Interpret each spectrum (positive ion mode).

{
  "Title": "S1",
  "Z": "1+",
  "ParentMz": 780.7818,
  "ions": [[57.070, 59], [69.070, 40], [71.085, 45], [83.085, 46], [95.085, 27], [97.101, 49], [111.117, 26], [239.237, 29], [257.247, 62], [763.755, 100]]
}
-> C50H102NO4+; most likely C50H98O4 as [M+NH4]+. No structure assigned. Confidence 0.93. Retention time: 10.3 min. Energy setting: 32.
Peaks: m/z 57.070 C4H9+; m/z 69.070 C5H9+; m/z 71.085 C5H11+; m/z 83.085 C6H11+; m/z 95.085 C7H11+; m/z 97.101 C7H13+; m/z 111.117 C8H15+; m/z 239.237 C16H31O+; m/z 257.247 C16H33O2+; m/z 763.755 C50H99O4+ loss of NH3

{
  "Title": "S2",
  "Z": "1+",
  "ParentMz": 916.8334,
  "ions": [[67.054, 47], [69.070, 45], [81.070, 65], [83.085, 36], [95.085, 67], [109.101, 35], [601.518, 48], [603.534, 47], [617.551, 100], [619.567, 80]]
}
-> Composition C58H110NO6+; not identified further. Class: Glycerolipids. Confidence 1.00. Retention time: 10.3 min. Energy setting: 32.
Peaks: m/z 67.054 C5H7+; m/z 69.070 C5H9+; m/z 81.070 C6H9+; m/z 83.085 C6H11+; m/z 95.085 C7H11+; m/z 109.101 C8H13+; m/z 601.518 C39H69O4+; m/z 603.534 C39H71O4+; m/z 617.551 C40H73O4+; m/z 619.567 C40H75O4+

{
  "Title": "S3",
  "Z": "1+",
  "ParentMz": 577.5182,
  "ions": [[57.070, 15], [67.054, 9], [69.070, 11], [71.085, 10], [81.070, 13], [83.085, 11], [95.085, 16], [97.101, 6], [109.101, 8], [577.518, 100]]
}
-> Composition C37H69O4+; not identified further. Class: Glycerolipids. Confidence 1.00. Retention time: 10.3 min. Energy setting: 32.
Peaks: m/z 57.070 C4H9+; m/z 67.054 C5H7+; m/z 69.070 C5H9+; m/z 71.085 C5H11+; m/z 81.070 C6H9+; m/z 83.085 C6H11+; m/z 95.085 C7H11+; m/z 97.101 C7H13+; m/z 109.101 C8H13+; m/z 577.518 C37H69O4+ precursor

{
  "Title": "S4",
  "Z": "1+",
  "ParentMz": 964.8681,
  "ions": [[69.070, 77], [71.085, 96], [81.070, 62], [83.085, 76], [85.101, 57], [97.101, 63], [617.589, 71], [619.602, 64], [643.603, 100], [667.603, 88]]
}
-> Composition C63H114NO5+; not identified further. Class: Glycerolipids. Confidence 0.99. Retention time: 10.3 min. Energy setting: 32.
Peaks: m/z 69.070 C5H9+; m/z 71.085 C5H11+; m/z 81.070 C6H9+; m/z 83.085 C6H11+; m/z 85.101 C6H13+; m/z 97.101 C7H13+; m/z 619.602 C41H79O3+; m/z 643.603 C43H79O3+; m/z 667.603 C45H79O3+

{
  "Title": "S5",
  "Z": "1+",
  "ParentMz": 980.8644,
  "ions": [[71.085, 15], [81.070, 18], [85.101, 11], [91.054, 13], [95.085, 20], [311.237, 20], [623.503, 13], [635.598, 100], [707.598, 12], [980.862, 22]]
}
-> triacylglycerol; TG 60:6; C63H110O6; [M+NH4]+. Retention time: 10.3 min. Energy setting: 32.
Peaks: m/z 71.085 C5H11+; m/z 81.070 C6H9+; m/z 85.101 C6H13+; m/z 91.054 C7H7+; m/z 95.085 C7H11+; m/z 311.237 C22H31O+; m/z 623.503 C41H67O4+; m/z 635.598 C41H79O4+; m/z 707.598 C47H79O4+; m/z 980.862 C63H114NO6+ precursor

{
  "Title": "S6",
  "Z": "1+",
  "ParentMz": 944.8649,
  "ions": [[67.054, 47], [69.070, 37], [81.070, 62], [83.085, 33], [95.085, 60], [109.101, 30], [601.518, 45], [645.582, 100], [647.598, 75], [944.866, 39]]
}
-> Level 3: TG 57:3 | C60H110O6 | [M+NH4]+. Retention time: 10.3 min. Energy setting: 32.
Peaks: m/z 67.054 C5H7+; m/z 69.070 C5H9+; m/z 81.070 C6H9+; m/z 83.085 C6H11+; m/z 95.085 C7H11+; m/z 109.101 C8H13+; m/z 601.518 C39H69O4+; m/z 645.582 C42H77O4+; m/z 647.598 C42H79O4+; m/z 944.866 C60H114NO6+ precursor

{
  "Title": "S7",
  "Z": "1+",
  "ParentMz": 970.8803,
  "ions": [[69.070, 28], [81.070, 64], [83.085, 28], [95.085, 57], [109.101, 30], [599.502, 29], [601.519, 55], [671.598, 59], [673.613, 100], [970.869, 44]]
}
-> Composition C62H116NO6+; not identified further. Class: Glycerolipids. Confidence 0.92. Retention time: 10.3 min. Energy setting: 32.
Peaks: m/z 69.070 C5H9+; m/z 81.070 C6H9+; m/z 83.085 C6H11+; m/z 95.085 C7H11+; m/z 109.101 C8H13+; m/z 599.502 C39H67O4+; m/z 601.519 C39H69O4+; m/z 671.598 C44H79O4+; m/z 673.613 C44H81O4+; m/z 970.869 C62H116NO6+ precursor

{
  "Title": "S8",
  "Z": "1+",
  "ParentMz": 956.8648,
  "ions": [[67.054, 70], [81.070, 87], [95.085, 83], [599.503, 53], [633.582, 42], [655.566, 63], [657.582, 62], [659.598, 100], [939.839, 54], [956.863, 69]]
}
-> triacylglycerol; TG 58:4; C61H110O6; [M+NH4]+. Retention time: 10.3 min. Energy setting: 32.
Peaks: m/z 67.054 C5H7+; m/z 81.070 C6H9+; m/z 95.085 C7H11+; m/z 599.503 C39H67O4+; m/z 633.582 C41H77O4+; m/z 655.566 C43H75O4+; m/z 657.582 C43H77O4+; m/z 659.598 C43H79O4+; m/z 939.839 C61H111O6+ loss of NH3; m/z 956.863 C61H114NO6+ precursor

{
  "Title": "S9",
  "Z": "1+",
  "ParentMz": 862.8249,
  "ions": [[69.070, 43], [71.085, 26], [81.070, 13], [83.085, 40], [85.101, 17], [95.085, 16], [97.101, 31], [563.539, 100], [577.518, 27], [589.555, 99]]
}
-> C55H108NO5+; most likely C55H104O5 as [M+NH4]+. No structure assigned. Class: Glycerolipids. Confidence 0.99. Retention time: 10.3 min. Energy setting: 32.
Peaks: m/z 69.070 C5H9+; m/z 71.085 C5H11+; m/z 81.070 C6H9+; m/z 83.085 C6H11+; m/z 85.101 C6H13+; m/z 95.085 C7H11+; m/z 97.101 C7H13+; m/z 563.539 C37H71O3+; m/z 577.518 C37H69O4+; m/z 589.555 C39H73O3+

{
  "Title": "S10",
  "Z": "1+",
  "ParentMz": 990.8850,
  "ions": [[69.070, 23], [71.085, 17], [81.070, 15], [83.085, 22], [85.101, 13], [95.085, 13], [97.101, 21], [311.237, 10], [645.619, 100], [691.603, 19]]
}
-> Composition C65H116NO5+; not identified further. This ion alone may not settle the call. Confidence 0.91. Retention time: 10.3 min. Energy setting: 32.
Peaks: m/z 69.070 C5H9+; m/z 71.085 C5H11+; m/z 81.070 C6H9+; m/z 83.085 C6H11+; m/z 85.101 C6H13+; m/z 95.085 C7H11+; m/z 97.101 C7H13+; m/z 311.237 C22H31O+; m/z 645.619 C43H81O3+; m/z 691.603 C47H79O3+

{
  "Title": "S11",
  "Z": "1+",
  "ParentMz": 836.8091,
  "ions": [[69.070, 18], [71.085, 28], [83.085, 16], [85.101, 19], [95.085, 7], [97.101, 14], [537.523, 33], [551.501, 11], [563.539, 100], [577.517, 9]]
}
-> C53H106NO5+; most likely C53H102O5 as [M+NH4]+. No structure assigned. Class: Glycerolipids. Confidence 1.00. Retention time: 10.4 min. Energy setting: 32.
Peaks: m/z 69.070 C5H9+; m/z 71.085 C5H11+; m/z 83.085 C6H11+; m/z 85.101 C6H13+; m/z 95.085 C7H11+; m/z 97.101 C7H13+; m/z 537.523 C35H69O3+; m/z 551.501 C35H67O4+; m/z 563.539 C37H71O3+

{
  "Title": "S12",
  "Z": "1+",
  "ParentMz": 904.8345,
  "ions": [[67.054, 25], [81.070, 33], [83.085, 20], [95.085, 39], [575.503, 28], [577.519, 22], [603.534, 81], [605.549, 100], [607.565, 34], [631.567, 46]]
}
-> Level 3: TG 54:2 | C57H106O6 | [M+NH4]+. Retention time: 10.4 min. Energy setting: 32.
Peaks: m/z 67.054 C5H7+; m/z 81.070 C6H9+; m/z 83.085 C6H11+; m/z 95.085 C7H11+; m/z 575.503 C37H67O4+; m/z 577.519 C37H69O4+; m/z 603.534 C39H71O4+; m/z 605.549 C39H73O4+; m/z 607.565 C39H75O4+; m/z 631.567 C41H75O4+

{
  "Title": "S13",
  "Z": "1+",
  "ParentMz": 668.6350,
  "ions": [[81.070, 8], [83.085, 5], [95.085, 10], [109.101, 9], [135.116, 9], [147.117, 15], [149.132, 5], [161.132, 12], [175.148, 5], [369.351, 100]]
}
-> Fragments are those of a cholesteryl ester. Mass fits CE 18:1, C45H78O2, as [M+NH4]+. Retention time: 10.4 min. Energy setting: 32.
Peaks: m/z 81.070 C6H9+; m/z 83.085 C6H11+; m/z 95.085 C7H11+; m/z 109.101 C8H13+; m/z 135.116 C10H15+; m/z 147.117 C11H15+; m/z 149.132 C11H17+; m/z 161.132 C12H17+; m/z 175.148 C13H19+; m/z 369.351 C27H45+

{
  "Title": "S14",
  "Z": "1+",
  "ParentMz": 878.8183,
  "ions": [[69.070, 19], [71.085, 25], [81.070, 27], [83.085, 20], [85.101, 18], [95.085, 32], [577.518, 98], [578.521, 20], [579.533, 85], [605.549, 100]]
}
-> triacylglycerol; TG 52:1; C55H104O6; [M+NH4]+. Retention time: 10.4 min. Energy setting: 32.
Peaks: m/z 69.070 C5H9+; m/z 71.085 C5H11+; m/z 81.070 C6H9+; m/z 83.085 C6H11+; m/z 85.101 C6H13+; m/z 95.085 C7H11+; m/z 577.518 C37H69O4+; m/z 579.533 C37H71O4+; m/z 605.549 C39H73O4+

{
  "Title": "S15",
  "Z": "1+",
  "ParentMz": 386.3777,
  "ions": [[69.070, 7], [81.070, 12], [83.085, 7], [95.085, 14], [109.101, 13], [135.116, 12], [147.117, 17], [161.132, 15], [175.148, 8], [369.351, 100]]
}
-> Composition C27H48N+; not identified further. Class: Steroids and steroid derivatives. Confidence 1.00. Retention time: 10.4 min. Energy setting: 32.
Peaks: m/z 69.070 C5H9+; m/z 81.070 C6H9+; m/z 83.085 C6H11+; m/z 95.085 C7H11+; m/z 109.101 C8H13+; m/z 135.116 C10H15+; m/z 147.117 C11H15+; m/z 161.132 C12H17+; m/z 175.148 C13H19+; m/z 369.351 C27H45+ loss of NH3

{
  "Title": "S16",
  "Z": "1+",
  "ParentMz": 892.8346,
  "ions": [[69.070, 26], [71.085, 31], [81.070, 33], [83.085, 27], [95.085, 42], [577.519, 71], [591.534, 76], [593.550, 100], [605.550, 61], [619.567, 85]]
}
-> triacylglycerol; TG 53:1; C56H106O6; [M+NH4]+. Retention time: 10.4 min. Energy setting: 32.
Peaks: m/z 69.070 C5H9+; m/z 71.085 C5H11+; m/z 81.070 C6H9+; m/z 83.085 C6H11+; m/z 95.085 C7H11+; m/z 577.519 C37H69O4+; m/z 591.534 C38H71O4+; m/z 593.550 C38H73O4+; m/z 605.550 C39H73O4+; m/z 619.567 C40H75O4+

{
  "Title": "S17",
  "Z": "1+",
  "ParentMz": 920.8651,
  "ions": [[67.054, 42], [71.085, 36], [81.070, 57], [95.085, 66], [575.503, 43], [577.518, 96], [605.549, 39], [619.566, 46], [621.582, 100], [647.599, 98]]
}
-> Lipid: TG 55:1 (C58H110O6, [M+NH4]+). Retention time: 10.4 min. Energy setting: 32.
Peaks: m/z 67.054 C5H7+; m/z 71.085 C5H11+; m/z 81.070 C6H9+; m/z 95.085 C7H11+; m/z 577.518 C37H69O4+; m/z 605.549 C39H73O4+; m/z 619.566 C40H75O4+; m/z 621.582 C40H77O4+; m/z 647.599 C42H79O4+

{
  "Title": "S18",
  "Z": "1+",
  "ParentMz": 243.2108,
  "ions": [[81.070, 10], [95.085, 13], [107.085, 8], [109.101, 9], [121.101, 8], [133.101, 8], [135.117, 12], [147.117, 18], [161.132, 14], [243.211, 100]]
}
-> Composition C18H27+; not identified further. Confidence 1.00. Retention time: 10.4 min. Energy setting: 32.
Peaks: m/z 81.070 C6H9+; m/z 95.085 C7H11+; m/z 107.085 C8H11+; m/z 109.101 C8H13+; m/z 133.101 C10H13+; m/z 135.117 C10H15+; m/z 147.117 C11H15+ loss of C7H12; m/z 161.132 C12H17+ loss of C6H10; m/z 243.211 C18H27+ precursor

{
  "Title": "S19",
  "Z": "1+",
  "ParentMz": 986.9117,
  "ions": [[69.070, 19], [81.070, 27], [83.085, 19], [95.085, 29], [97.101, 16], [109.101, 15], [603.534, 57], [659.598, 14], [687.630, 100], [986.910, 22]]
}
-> triacylglycerol; TG 60:3; C63H116O6; [M+NH4]+. Retention time: 10.4 min. Energy setting: 32.
Peaks: m/z 69.070 C5H9+; m/z 81.070 C6H9+; m/z 83.085 C6H11+; m/z 95.085 C7H11+; m/z 97.101 C7H13+; m/z 109.101 C8H13+; m/z 603.534 C39H71O4+; m/z 659.598 C43H79O4+; m/z 687.630 C45H83O4+; m/z 986.910 C63H120NO6+ precursor

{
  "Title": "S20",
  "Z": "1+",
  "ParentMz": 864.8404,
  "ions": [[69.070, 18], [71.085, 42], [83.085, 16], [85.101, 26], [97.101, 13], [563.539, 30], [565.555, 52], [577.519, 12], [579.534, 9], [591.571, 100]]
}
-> C55H110NO5+; most likely C55H106O5 as [M+NH4]+. No structure assigned. Class: Glycerolipids. Confidence 0.99. Retention time: 10.5 min. Energy setting: 32.
Peaks: m/z 69.070 C5H9+; m/z 71.085 C5H11+; m/z 83.085 C6H11+; m/z 85.101 C6H13+; m/z 97.101 C7H13+; m/z 563.539 C37H71O3+; m/z 565.555 C37H73O3+; m/z 579.534 C37H71O4+; m/z 591.571 C39H75O3+

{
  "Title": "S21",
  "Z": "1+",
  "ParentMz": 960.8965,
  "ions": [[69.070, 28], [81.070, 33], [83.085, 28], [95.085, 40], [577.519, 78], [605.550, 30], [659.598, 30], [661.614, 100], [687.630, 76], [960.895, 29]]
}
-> triacylglycerol; TG 58:2; C61H114O6; [M+NH4]+. Retention time: 10.5 min. Energy setting: 32.
Peaks: m/z 69.070 C5H9+; m/z 81.070 C6H9+; m/z 83.085 C6H11+; m/z 95.085 C7H11+; m/z 577.519 C37H69O4+; m/z 605.550 C39H73O4+; m/z 659.598 C43H79O4+; m/z 661.614 C43H81O4+; m/z 687.630 C45H83O4+; m/z 960.895 C61H118NO6+ precursor

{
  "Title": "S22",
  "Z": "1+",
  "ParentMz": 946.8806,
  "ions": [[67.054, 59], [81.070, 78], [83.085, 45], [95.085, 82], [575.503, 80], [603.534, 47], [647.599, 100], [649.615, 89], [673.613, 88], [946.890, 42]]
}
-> Composition C60H116NO6+; not identified further. Class: Glycerolipids. Confidence 0.99. Retention time: 10.5 min. Energy setting: 32.
Peaks: m/z 67.054 C5H7+; m/z 81.070 C6H9+; m/z 83.085 C6H11+; m/z 95.085 C7H11+; m/z 575.503 C37H67O4+; m/z 603.534 C39H71O4+; m/z 647.599 C42H79O4+; m/z 649.615 C42H81O4+; m/z 673.613 C44H81O4+

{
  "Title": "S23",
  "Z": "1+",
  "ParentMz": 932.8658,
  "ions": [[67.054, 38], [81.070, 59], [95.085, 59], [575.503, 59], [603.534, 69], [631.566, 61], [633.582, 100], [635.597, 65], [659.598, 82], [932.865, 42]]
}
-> triacylglycerol; TG 56:2; C59H110O6; [M+NH4]+. Retention time: 10.5 min. Energy setting: 32.
Peaks: m/z 67.054 C5H7+; m/z 81.070 C6H9+; m/z 95.085 C7H11+; m/z 575.503 C37H67O4+; m/z 603.534 C39H71O4+; m/z 631.566 C41H75O4+; m/z 633.582 C41H77O4+; m/z 635.597 C41H79O4+; m/z 659.598 C43H79O4+; m/z 932.865 C59H114NO6+ precursor

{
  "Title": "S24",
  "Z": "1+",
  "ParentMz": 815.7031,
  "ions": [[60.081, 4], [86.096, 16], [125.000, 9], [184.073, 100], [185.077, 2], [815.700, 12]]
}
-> Fragments are those of a sphingomyelin. Mass fits SM 42:1;O2, C47H95N2O6P, as [M+H]+. Retention time: 10.5 min. Energy setting: 32.
Peaks: m/z 86.096 C5H12N+; m/z 125.000 C2H6O4P+; m/z 184.073 C5H15NO4P+; m/z 815.700 C47H96N2O6P+ precursor

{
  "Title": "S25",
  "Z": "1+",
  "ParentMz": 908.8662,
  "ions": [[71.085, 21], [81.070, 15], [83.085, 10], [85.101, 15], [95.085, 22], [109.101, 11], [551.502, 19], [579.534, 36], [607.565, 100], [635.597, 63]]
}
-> [M+NH4]+ of TG 54:0, C57H110O6 (rule-based lipid annotation). Retention time: 10.5 min. Energy setting: 32.
Peaks: m/z 71.085 C5H11+; m/z 81.070 C6H9+; m/z 83.085 C6H11+; m/z 85.101 C6H13+; m/z 95.085 C7H11+; m/z 109.101 C8H13+; m/z 551.502 C35H67O4+; m/z 579.534 C37H71O4+; m/z 607.565 C39H75O4+; m/z 635.597 C41H79O4+

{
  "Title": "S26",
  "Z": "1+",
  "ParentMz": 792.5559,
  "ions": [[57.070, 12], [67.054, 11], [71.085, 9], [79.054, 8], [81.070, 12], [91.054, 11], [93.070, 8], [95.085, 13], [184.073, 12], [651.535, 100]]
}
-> Composition C45H79NO8P+; not identified further. Class: Glycerophospholipids. Confidence 1.00. Retention time: 10.5 min. Energy setting: 32.
Peaks: m/z 57.070 C4H9+; m/z 67.054 C5H7+; m/z 71.085 C5H11+; m/z 79.054 C6H7+; m/z 81.070 C6H9+; m/z 91.054 C7H7+; m/z 93.070 C7H9+; m/z 95.085 C7H11+; m/z 184.073 C5H15NO4P+; m/z 651.535 C43H71O4+

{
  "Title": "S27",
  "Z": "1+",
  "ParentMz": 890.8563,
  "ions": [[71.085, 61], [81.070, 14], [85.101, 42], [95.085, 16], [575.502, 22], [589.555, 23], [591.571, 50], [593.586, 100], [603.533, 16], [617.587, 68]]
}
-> Best ion formula, uncertain: C57H112NO5+. Retention time: 10.5 min. Energy setting: 32.
Peaks: m/z 71.085 C5H11+; m/z 81.070 C6H9+; m/z 85.101 C6H13+; m/z 95.085 C7H11+; m/z 589.555 C39H73O3+; m/z 591.571 C39H75O3+; m/z 593.586 C39H77O3+; m/z 617.587 C41H77O3+

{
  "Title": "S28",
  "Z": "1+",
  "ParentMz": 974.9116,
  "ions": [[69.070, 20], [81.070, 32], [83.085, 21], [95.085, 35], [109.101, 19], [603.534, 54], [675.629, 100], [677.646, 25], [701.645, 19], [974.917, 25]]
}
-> triacylglycerol; TG 59:2; C62H116O6; [M+NH4]+. Retention time: 10.5 min. Energy setting: 32.
Peaks: m/z 69.070 C5H9+; m/z 81.070 C6H9+; m/z 83.085 C6H11+; m/z 95.085 C7H11+; m/z 109.101 C8H13+; m/z 603.534 C39H71O4+; m/z 675.629 C44H83O4+; m/z 677.646 C44H85O4+; m/z 701.645 C46H85O4+; m/z 974.917 C62H120NO6+ precursor

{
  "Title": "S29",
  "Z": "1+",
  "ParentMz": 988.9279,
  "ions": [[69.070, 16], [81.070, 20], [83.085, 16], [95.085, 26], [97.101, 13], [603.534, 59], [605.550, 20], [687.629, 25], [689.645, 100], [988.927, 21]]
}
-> [M+NH4]+ of TG 60:2, C63H118O6 (rule-based lipid annotation). Sum composition; the individual chains are not resolved. Retention time: 10.6 min. Energy setting: 32.
Peaks: m/z 69.070 C5H9+; m/z 81.070 C6H9+; m/z 83.085 C6H11+; m/z 95.085 C7H11+; m/z 97.101 C7H13+; m/z 603.534 C39H71O4+; m/z 605.550 C39H73O4+; m/z 687.629 C45H83O4+; m/z 689.645 C45H85O4+; m/z 988.927 C63H122NO6+ precursor

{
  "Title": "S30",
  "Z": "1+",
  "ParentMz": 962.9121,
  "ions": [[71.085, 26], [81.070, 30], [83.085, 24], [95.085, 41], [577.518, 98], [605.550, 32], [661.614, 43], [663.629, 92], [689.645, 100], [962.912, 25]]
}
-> Lipid: TG 58:1 (C61H116O6, [M+NH4]+). Retention time: 10.6 min. Energy setting: 32.
Peaks: m/z 71.085 C5H11+; m/z 81.070 C6H9+; m/z 83.085 C6H11+; m/z 95.085 C7H11+; m/z 577.518 C37H69O4+; m/z 605.550 C39H73O4+; m/z 661.614 C43H81O4+; m/z 663.629 C43H83O4+; m/z 689.645 C45H85O4+; m/z 962.912 C61H120NO6+ precursor

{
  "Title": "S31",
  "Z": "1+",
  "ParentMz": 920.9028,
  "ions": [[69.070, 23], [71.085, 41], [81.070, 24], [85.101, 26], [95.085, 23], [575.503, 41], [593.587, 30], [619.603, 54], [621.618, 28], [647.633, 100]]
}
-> Best ion formula, uncertain: C59H118NO5+. Retention time: 10.7 min. Energy setting: 32.
Peaks: m/z 69.070 C5H9+; m/z 71.085 C5H11+; m/z 81.070 C6H9+; m/z 85.101 C6H13+; m/z 95.085 C7H11+; m/z 593.587 C39H77O3+; m/z 619.603 C41H79O3+; m/z 621.618 C41H81O3+; m/z 647.633 C43H83O3+

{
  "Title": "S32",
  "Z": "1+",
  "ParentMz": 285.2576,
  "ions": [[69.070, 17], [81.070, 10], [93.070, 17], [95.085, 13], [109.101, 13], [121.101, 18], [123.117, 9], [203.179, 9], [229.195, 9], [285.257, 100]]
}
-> Composition C21H33+; not identified further. Confidence 1.00. Retention time: 10.7 min. Energy setting: 32.
Structure candidates, most likely first: pregnanediol, CC(O)C1CCC2C3CCC4CC(O)CCC4(C)C3CCC12C as [M+H-2H2O]+: 0.30; C=C1CCC(=CC=C2CCCC3(C)C(C)CCC23)CC1C as [M+H]+: 0.06; bolasterone m, CC1CC2CC(O)CCC2(C)C2CCC3(C)C(CCC3(C)O)C12 as [M+H-2H2O]+: 0.03; something else: 0.61
Peaks: m/z 69.070 C5H9+; m/z 81.070 C6H9+; m/z 93.070 C7H9+; m/z 95.085 C7H11+; m/z 109.101 C8H13+; m/z 203.179 C15H23+ loss of C6H10; m/z 229.195 C17H25+ loss of C4H8; m/z 285.257 C21H33+ precursor

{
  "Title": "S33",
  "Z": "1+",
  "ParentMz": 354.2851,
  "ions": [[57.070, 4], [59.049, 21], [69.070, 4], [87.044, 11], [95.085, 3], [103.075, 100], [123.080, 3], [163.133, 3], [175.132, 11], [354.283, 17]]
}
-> C17H40NO6+; most likely C17H36O6 as [M+NH4]+. No structure assigned. Class: Organooxygen compounds. Confidence 0.93. Retention time: 10.8 min. Energy setting: 32.
Structure candidates for C17H36O6 [M+NH4]+, most likely first: CCCCOCCOCCOCOCCOCCOCCCC: 0.42; something else: 0.58
Peaks: m/z 59.049 C3H7O+; m/z 87.044 C4H7O2+; m/z 103.075 C5H11O2+; m/z 175.132 C9H19O3+; m/z 354.283 C17H40NO6+ precursor

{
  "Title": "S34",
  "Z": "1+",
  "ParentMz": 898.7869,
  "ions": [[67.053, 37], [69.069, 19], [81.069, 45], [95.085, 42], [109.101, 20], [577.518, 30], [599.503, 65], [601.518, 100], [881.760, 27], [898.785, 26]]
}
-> triacylglycerol; TG 54:5; C57H100O6; [M+NH4]+. Sum composition; the individual chains are not resolved. Retention time: 10.9 min. Energy setting: 32.
Peaks: m/z 67.053 C5H7+; m/z 69.069 C5H9+; m/z 81.069 C6H9+; m/z 95.085 C7H11+; m/z 109.101 C8H13+; m/z 577.518 C37H69O4+; m/z 599.503 C39H67O4+; m/z 601.518 C39H69O4+; m/z 881.760 C57H101O6+ loss of NH3; m/z 898.785 C57H104NO6+ precursor

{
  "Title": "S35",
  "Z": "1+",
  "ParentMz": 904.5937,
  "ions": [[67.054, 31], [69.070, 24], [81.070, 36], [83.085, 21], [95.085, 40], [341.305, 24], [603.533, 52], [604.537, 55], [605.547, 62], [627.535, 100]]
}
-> phosphatidylinositol; PI 38:4; C47H83O13P; [M+NH4]+. Retention time: 10.9 min. Energy setting: 32.
Peaks: m/z 67.054 C5H7+; m/z 69.070 C5H9+; m/z 81.070 C6H9+; m/z 83.085 C6H11+; m/z 95.085 C7H11+; m/z 341.305 C21H41O3+; m/z 603.533 C39H71O4+; m/z 605.547 C39H73O4+; m/z 627.535 C41H71O4+

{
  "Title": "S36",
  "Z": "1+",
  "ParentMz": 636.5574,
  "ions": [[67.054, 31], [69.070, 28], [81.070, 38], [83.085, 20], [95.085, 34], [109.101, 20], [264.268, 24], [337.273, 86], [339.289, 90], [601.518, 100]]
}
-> The ion is best explained as C39H74NO5+. Retention time: 10.9 min. Energy setting: 32.
Peaks: m/z 67.054 C5H7+; m/z 69.070 C5H9+; m/z 81.070 C6H9+; m/z 83.085 C6H11+; m/z 95.085 C7H11+; m/z 109.101 C8H13+; m/z 264.268 C18H34N+; m/z 337.273 C21H37O3+; m/z 339.289 C21H39O3+; m/z 601.518 C39H69O4+ loss of H2O + NH3

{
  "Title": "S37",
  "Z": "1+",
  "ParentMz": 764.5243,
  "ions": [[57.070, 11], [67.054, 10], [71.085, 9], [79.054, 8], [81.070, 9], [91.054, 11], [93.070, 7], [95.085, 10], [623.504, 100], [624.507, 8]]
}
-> PE 38:6, C43H74NO8P, [M+H]+; phosphatidylethanolamine by its class-specific fragments. Only the total of carbons and double bonds is known. Retention time: 11.1 min. Energy setting: 32.
Peaks: m/z 57.070 C4H9+; m/z 67.054 C5H7+; m/z 71.085 C5H11+; m/z 79.054 C6H7+; m/z 81.070 C6H9+; m/z 91.054 C7H7+; m/z 93.070 C7H9+; m/z 95.085 C7H11+; m/z 623.504 C41H67O4+

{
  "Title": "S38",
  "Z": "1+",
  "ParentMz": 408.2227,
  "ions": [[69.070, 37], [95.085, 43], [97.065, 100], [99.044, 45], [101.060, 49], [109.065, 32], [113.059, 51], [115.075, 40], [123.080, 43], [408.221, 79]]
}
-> C18H34NO9+; most likely C18H30O9 as [M+NH4]+. No structure assigned. Confidence 0.96. Retention time: 11.2 min. Energy setting: 32.
Peaks: m/z 69.070 C5H9+; m/z 95.085 C7H11+; m/z 97.065 C6H9O+; m/z 99.044 C5H7O2+; m/z 101.060 C5H9O2+; m/z 109.065 C7H9O+; m/z 113.059 C6H9O2+; m/z 115.075 C6H11O2+; m/z 408.221 C18H34NO9+ precursor

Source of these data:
Organism or sample type: Mus musculus
MS platform: Thermo Q Exactive HF hybrid Orbitrap
Run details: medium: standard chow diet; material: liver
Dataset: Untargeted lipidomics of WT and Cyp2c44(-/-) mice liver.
